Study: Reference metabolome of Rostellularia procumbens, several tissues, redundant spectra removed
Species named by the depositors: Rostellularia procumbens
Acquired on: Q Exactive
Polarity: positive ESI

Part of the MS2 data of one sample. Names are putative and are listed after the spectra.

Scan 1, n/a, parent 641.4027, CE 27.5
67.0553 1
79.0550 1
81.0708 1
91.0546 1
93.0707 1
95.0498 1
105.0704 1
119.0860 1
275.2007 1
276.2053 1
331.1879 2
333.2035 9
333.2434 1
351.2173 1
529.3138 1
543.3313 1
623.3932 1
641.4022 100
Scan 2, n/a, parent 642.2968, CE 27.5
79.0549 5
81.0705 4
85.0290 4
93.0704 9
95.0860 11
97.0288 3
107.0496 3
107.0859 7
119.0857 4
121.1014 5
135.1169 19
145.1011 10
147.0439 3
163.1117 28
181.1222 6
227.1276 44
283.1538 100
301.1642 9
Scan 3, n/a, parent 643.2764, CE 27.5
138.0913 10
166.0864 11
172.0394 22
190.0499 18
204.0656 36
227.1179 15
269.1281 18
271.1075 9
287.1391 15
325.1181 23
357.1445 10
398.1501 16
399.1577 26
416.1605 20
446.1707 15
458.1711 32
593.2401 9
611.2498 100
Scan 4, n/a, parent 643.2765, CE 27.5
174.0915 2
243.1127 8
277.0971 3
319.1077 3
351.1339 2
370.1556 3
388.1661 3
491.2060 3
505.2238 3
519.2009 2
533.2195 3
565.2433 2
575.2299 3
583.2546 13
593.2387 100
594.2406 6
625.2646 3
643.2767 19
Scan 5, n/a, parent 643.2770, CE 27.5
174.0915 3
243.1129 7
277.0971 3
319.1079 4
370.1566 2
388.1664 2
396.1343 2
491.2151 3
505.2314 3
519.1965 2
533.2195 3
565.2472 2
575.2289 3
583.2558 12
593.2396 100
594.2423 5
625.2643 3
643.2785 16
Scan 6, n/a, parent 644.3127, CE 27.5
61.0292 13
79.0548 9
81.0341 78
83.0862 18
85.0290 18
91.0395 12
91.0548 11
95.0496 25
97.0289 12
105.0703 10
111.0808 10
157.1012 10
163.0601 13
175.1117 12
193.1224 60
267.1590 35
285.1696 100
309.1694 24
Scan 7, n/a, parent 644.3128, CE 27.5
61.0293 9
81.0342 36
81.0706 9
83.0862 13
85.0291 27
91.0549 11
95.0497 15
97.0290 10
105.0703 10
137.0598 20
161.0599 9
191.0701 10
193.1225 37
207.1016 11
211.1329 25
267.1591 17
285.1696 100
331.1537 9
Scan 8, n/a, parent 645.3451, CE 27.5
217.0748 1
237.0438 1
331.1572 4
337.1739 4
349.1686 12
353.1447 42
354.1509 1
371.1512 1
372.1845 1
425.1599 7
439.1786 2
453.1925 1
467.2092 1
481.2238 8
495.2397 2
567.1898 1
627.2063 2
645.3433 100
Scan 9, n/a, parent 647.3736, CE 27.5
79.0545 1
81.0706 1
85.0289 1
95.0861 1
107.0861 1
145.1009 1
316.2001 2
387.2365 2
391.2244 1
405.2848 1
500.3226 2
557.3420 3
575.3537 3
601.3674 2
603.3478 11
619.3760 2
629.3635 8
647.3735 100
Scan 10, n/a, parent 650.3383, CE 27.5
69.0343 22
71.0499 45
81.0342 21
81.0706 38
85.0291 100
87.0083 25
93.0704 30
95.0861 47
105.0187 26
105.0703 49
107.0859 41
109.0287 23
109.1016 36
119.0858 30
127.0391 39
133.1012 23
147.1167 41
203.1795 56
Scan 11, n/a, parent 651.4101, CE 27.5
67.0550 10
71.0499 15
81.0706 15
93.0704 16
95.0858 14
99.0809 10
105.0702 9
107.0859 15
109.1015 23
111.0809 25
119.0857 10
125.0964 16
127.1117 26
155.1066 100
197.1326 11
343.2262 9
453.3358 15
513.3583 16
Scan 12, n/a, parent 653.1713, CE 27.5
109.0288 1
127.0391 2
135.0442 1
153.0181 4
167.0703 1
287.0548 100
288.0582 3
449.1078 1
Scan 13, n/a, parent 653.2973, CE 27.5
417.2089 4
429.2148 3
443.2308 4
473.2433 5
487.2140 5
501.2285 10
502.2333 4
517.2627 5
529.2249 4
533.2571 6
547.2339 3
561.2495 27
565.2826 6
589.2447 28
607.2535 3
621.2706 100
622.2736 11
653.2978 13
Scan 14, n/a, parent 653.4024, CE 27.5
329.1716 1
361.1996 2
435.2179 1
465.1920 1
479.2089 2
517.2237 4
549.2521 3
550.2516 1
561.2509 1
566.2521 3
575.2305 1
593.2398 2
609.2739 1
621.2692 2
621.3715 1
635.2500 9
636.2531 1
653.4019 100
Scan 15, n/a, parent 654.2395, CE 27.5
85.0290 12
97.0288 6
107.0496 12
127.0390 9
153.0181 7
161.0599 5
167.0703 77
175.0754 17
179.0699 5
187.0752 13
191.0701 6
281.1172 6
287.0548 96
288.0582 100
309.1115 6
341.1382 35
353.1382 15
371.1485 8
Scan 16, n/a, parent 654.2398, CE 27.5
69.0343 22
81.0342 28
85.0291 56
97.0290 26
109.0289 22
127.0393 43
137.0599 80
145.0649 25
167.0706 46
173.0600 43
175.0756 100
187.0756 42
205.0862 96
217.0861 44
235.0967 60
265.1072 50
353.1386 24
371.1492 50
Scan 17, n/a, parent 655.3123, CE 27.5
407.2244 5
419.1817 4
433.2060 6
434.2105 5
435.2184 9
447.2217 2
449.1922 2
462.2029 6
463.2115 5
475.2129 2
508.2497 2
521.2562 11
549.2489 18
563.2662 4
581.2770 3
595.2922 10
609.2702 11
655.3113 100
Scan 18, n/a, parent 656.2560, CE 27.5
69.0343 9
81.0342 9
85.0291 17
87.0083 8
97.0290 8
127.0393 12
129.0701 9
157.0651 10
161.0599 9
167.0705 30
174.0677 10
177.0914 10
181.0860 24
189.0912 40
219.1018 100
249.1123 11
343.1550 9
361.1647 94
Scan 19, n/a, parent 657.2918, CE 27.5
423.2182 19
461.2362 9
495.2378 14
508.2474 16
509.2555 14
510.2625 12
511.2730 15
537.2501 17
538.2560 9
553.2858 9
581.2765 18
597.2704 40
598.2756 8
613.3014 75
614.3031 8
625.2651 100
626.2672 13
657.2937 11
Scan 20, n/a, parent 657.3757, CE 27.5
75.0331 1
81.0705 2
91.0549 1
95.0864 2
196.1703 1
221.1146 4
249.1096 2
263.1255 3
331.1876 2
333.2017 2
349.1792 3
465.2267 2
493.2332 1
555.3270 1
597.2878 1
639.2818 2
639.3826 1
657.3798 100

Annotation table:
1 (641.4027): Likely formula C36H58O8 ([M+Na]+, ion C36H58NaO8+).
Peaks:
  m/z 67.0553 C5H7+
  m/z 79.0550 C6H7+
  m/z 81.0708 C6H9+
  m/z 91.0546 C7H7+
  m/z 93.0707 C7H9+
  m/z 95.0498 C6H7O+
  m/z 105.0704 C8H9+
  m/z 119.0860 C9H11+
  m/z 275.2007 C18H27O2+
  m/z 331.1879 C18H28NaO4+
  m/z 333.2035 C18H30NaO4+
  m/z 333.2434 C21H33O3+
  m/z 351.2173 C20H31O5+
  m/z 529.3138 C29H46NaO7+
  m/z 623.3932 C36H56NaO7+
  m/z 641.4022 C36H58NaO8+ precursor
2 (642.2968): Likely formula C27H44O16 ([M+NH4]+, ion C27H48NO16+).
Peaks:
  m/z 79.0549 C6H7+
  m/z 81.0705 C6H9+
  m/z 93.0704 C7H9+
  m/z 95.0860 C7H11+
  m/z 107.0859 C8H11+
  m/z 121.1014 C9H13+
  m/z 135.1169 C10H15+
  m/z 145.1011 C11H13+
  m/z 163.1117 C11H15O+
  m/z 181.1222 C11H17O2+
  m/z 227.1276 C12H19O4+
  m/z 283.1538 C15H23O5+
  m/z 301.1642 C15H25O6+
3 (643.2764): [M+H]+, C35H38N4O8, C=CC1=C(C)C(=Cc2[nH]c(C3c4[nH]c(Cc5[nH]c(C=O)c(C)c5CCO)c(C)c4C(=O)C3C(=O)OC)c(CCC(=O)O)c2C)NC1=O, Ep-PxB-6 [level 2].
Peaks:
  m/z 138.0913 C8H12NO+
  m/z 166.0864 C9H12NO2+ (piece *Cc1[nH]c(C=O)c(C)c1CCO)
  m/z 172.0394 C10H6NO2+
  m/z 190.0499 C10H8NO3+
  m/z 204.0656 C11H10NO3+
  m/z 227.1179 C14H15N2O+
  m/z 269.1281 C16H17N2O2+
  m/z 271.1075 C15H15N2O3+
  m/z 287.1391 C16H19N2O3+ (piece *c1[nH]c(C=C2NC(=O)C(C=C)=C2C)c(C)c1CCC(=O)O)
  m/z 325.1181 C18H17N2O4+
  m/z 357.1445 C19H21N2O5+
  m/z 398.1501 C24H20N3O3+
  m/z 399.1577 C24H21N3O3+•
  m/z 416.1605 C24H22N3O4+
  m/z 446.1707 C25H24N3O5+
  m/z 458.1711 C26H24N3O5+
  m/z 593.2401 C34H33N4O6+
  m/z 611.2498 C34H35N4O7+
4 (643.2765): Likely formula C35H38N4O8 ([M+H]+, ion C35H39N4O8+).
Peaks:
  m/z 243.1127 C14H15N2O2+
  m/z 583.2546 C33H35N4O6+
  m/z 593.2387 C34H33N4O6+
  m/z 643.2767 C35H39N4O8+ precursor
5 (643.2770): Likely formula C35H38N4O8 ([M+H]+, ion C35H39N4O8+). Class: Tetrapyrroles and derivatives.
Peaks:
  m/z 243.1129 C14H15N2O2+
  m/z 583.2558 C33H35N4O6+
  m/z 593.2396 C34H33N4O6+
  m/z 643.2785 C35H39N4O8+ precursor
6 (644.3127): Likely formula C27H46O16 ([M+NH4]+, ion C27H50NO16+).
Peaks:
  m/z 61.0292 C2H5O2+
  m/z 79.0548 C6H7+
  m/z 81.0341 C5H5O+
  m/z 83.0862 C6H11+
  m/z 85.0290 C4H5O2+
  m/z 91.0395 C3H7O3+
  m/z 91.0548 C7H7+
  m/z 95.0496 C6H7O+
  m/z 97.0289 C5H5O2+
  m/z 105.0703 C8H9+
  m/z 111.0808 C7H11O+
  m/z 157.1012 C12H13+
  m/z 163.0601 C6H11O5+
  m/z 175.1117 C12H15O+
  m/z 193.1224 C12H17O2+
  m/z 267.1590 C15H23O4+
  m/z 285.1696 C15H25O5+
  m/z 309.1694 C17H25O5+
7 (644.3128): Likely formula C27H46O16 ([M+NH4]+, ion C27H50NO16+).
Peaks:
  m/z 61.0293 C2H5O2+
  m/z 81.0342 C5H5O+
  m/z 81.0706 C6H9+
  m/z 83.0862 C6H11+
  m/z 85.0291 C4H5O2+
  m/z 91.0549 C7H7+
  m/z 95.0497 C6H7O+
  m/z 97.0290 C5H5O2+
  m/z 105.0703 C8H9+
  m/z 137.0598 C8H9O2+
  m/z 161.0599 C10H9O2+
  m/z 191.0701 C11H11O3+
  m/z 193.1225 C12H17O2+
  m/z 207.1016 C12H15O3+
  m/z 211.1329 C12H19O3+
  m/z 267.1591 C15H23O4+
  m/z 285.1696 C15H25O5+
  m/z 331.1537 C19H23O5+
8 (645.3451): No confident match or formula.
9 (647.3736): Likely formula C30H52N6O8 ([M+Na]+, ion C30H52N6NaO8+).
Peaks:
  m/z 79.0545 C6H7+
  m/z 81.0706 C6H9+
  m/z 85.0289 C4H5O2+
  m/z 95.0861 C7H11+
  m/z 107.0861 C8H11+
  m/z 145.1009 C11H13+
  m/z 316.2001 C16H27N3NaO2+
  m/z 557.3420 C27H46N6NaO5+
  m/z 575.3537 C27H48N6NaO6+
  m/z 601.3674 C29H50N6NaO6+
  m/z 603.3478 C28H48N6NaO7+
  m/z 629.3635 C30H50N6NaO7+
  m/z 647.3735 C30H52N6NaO8+ precursor
10 (650.3383): Likely formula C30H48O14 ([M+NH4]+, ion C30H52NO14+). Class: Prenol lipids.
Peaks:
  m/z 69.0343 C4H5O+
  m/z 71.0499 C4H7O+
  m/z 81.0342 C5H5O+
  m/z 81.0706 C6H9+
  m/z 85.0291 C4H5O2+
  m/z 87.0083 C3H3O3+
  m/z 93.0704 C7H9+
  m/z 95.0861 C7H11+
  m/z 105.0187 C3H5O4+
  m/z 105.0703 C8H9+
  m/z 107.0859 C8H11+
  m/z 109.0287 C6H5O2+
  m/z 109.1016 C8H13+
  m/z 119.0858 C9H11+
  m/z 127.0391 C6H7O3+
  m/z 133.1012 C10H13+
  m/z 147.1167 C11H15+
  m/z 203.1795 C15H23+
11 (651.4101): Likely formula C36H58O10 ([M+H]+, ion C36H59O10+).
Peaks:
  m/z 67.0550 C5H7+
  m/z 71.0499 C4H7O+
  m/z 81.0706 C6H9+
  m/z 93.0704 C7H9+
  m/z 95.0858 C7H11+
  m/z 99.0809 C6H11O+
  m/z 105.0702 C8H9+
  m/z 107.0859 C8H11+
  m/z 109.1015 C8H13+
  m/z 111.0809 C7H11O+
  m/z 119.0857 C9H11+
  m/z 125.0964 C8H13O+
  m/z 127.1117 C8H15O+
  m/z 155.1066 C9H15O2+
  m/z 197.1326 C15H17+
  m/z 343.2262 C22H31O3+
  m/z 453.3358 C30H45O3+
  m/z 513.3583 C32H49O5+
12 (653.1713): Ion formula C29H33O17+; adduct and structure open.
Peaks:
  m/z 287.0548 C15H11O6+
13 (653.2973): Likely formula C37H40N4O7 ([M+H]+, ion C37H41N4O7+).
Peaks:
  m/z 417.2089 C28H25N4+
  m/z 473.2433 C29H33N2O4+
  m/z 487.2140 C31H27N4O2+
  m/z 561.2495 C34H33N4O4+
  m/z 565.2826 C34H37N4O4+
  m/z 589.2447 C35H33N4O5+
  m/z 621.2706 C36H37N4O6+
  m/z 653.2978 C37H41N4O7+ precursor
Candidates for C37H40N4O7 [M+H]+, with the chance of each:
  C=Cc1c2[nH]c(c1C)C=C1N=C(C(=C(O)C(=O)OC)C3=NC(=CC4=NC(=C2)C(C)=C4CC)C(C)=C3C(=O)OC)C(CCC(=O)OC)C1C 0.20
  C=Cc1c(C)c2cc3nc(c4c5nc(cc6[nH]c(cc1[nH]2)c(C)c6CC)C(C)=C5C(=O)OC4(OC)C(=O)OC)C(CCC(=O)OC)C3C 0.12
  C=CC1=C(C)C2=NC1=Cc1[nH]c(c(CC)c1C)C=C1N=C(C(C(=O)OC)=C1C)C(C(=O)OC)=C1N=C(C2=CO)C(C)C1CCC(=O)OC 0.08
  C=CC1=C(C)C2=NC1=CC1=NC(=C(CC)C1=CO)C=C1N=C(C(CC(=O)OC)=C3NC(=C2)C(C)C3CCC(=O)OC)C(C(=O)OC)=C1C 0.08
  not listed 0.52
14 (653.4024): Unknown.
15 (654.2395): Likely formula C30H36O15 ([M+NH4]+, ion C30H40NO15+).
Peaks:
  m/z 85.0290 C4H5O2+
  m/z 97.0288 C5H5O2+
  m/z 107.0496 C7H7O+
  m/z 127.0390 C6H7O3+
  m/z 153.0181 C7H5O4+
  m/z 161.0599 C10H9O2+
  m/z 167.0703 C9H11O3+
  m/z 175.0754 C11H11O2+
  m/z 179.0699 C10H11O3+
  m/z 187.0752 C12H11O2+
  m/z 191.0701 C11H11O3+
  m/z 281.1172 C18H17O3+
  m/z 287.0548 C15H11O6+
  m/z 341.1382 C20H21O5+
  m/z 353.1382 C21H21O5+
  m/z 371.1485 C21H23O6+
16 (654.2398): Likely formula C30H36O15 ([M+NH4]+, ion C30H40NO15+). Class: Lignan glycosides.
Peaks:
  m/z 69.0343 C4H5O+
  m/z 81.0342 C5H5O+
  m/z 85.0291 C4H5O2+
  m/z 97.0290 C5H5O2+
  m/z 109.0289 C6H5O2+
  m/z 127.0393 C6H7O3+
  m/z 137.0599 C8H9O2+
  m/z 145.0649 C10H9O+
  m/z 167.0706 C9H11O3+
  m/z 173.0600 C11H9O2+
  m/z 175.0756 C11H11O2+
  m/z 187.0756 C12H11O2+
  m/z 205.0862 C12H13O3+
  m/z 217.0861 C13H13O3+
  m/z 235.0967 C13H15O4+
  m/z 265.1072 C14H17O5+
  m/z 353.1386 C21H21O5+
  m/z 371.1492 C21H23O6+
17 (655.3123): Likely formula C37H42N4O7 ([M+H]+, ion C37H43N4O7+).
Peaks:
  m/z 407.2244 C27H27N4+
  m/z 419.1817 C21H27N2O7+
  m/z 462.2029 C26H28N3O5+
  m/z 463.2115 C28H31O6+
  m/z 508.2497 C33H34NO4+
  m/z 521.2562 C32H33N4O3+
  m/z 549.2489 C33H33N4O4+
  m/z 563.2662 C34H35N4O4+
  m/z 581.2770 C34H37N4O5+
  m/z 595.2922 C35H39N4O5+
  m/z 609.2702 C35H37N4O6+
  m/z 655.3113 C37H43N4O7+ precursor
18 (656.2560): Likely formula C30H38O15 ([M+NH4]+, ion C30H42NO15+).
Peaks:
  m/z 69.0343 C4H5O+
  m/z 81.0342 C5H5O+
  m/z 85.0291 C4H5O2+
  m/z 87.0083 C3H3O3+
  m/z 97.0290 C5H5O2+
  m/z 127.0393 C6H7O3+
  m/z 129.0701 C10H9+
  m/z 157.0651 C11H9O+
  m/z 161.0599 C10H9O2+
  m/z 167.0705 C9H11O3+
  m/z 174.0677 C11H10O2+•
  m/z 177.0914 C11H13O2+
  m/z 181.0860 C10H13O3+
  m/z 189.0912 C12H13O2+
  m/z 219.1018 C13H15O3+
  m/z 249.1123 C14H17O4+
  m/z 343.1550 C20H23O5+
  m/z 361.1647 C20H25O6+
Candidates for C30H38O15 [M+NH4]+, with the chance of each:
  COc1cc(C2Oc3c(OC)cc(CCCO)cc3C2COC2OC(COC(=O)CC(=O)O)C(O)C(O)C2O)cc(OC)c1O (in silico) 0.12
  not listed 0.88
19 (657.2918): Likely formula C36H40N4O8 ([M+H]+, ion C36H41N4O8+). Class: Tetrapyrroles and derivatives.
Peaks:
  m/z 495.2378 C29H35O7+
  m/z 511.2730 C33H37NO4+•
  m/z 538.2560 C29H36N3O7+
  m/z 581.2765 C34H37N4O5+
  m/z 597.2704 C34H37N4O6+
  m/z 613.3014 C35H41N4O6+
  m/z 625.2651 C35H37N4O7+
  m/z 657.2937 C36H41N4O8+ precursor
20 (657.3757): Not annotated.
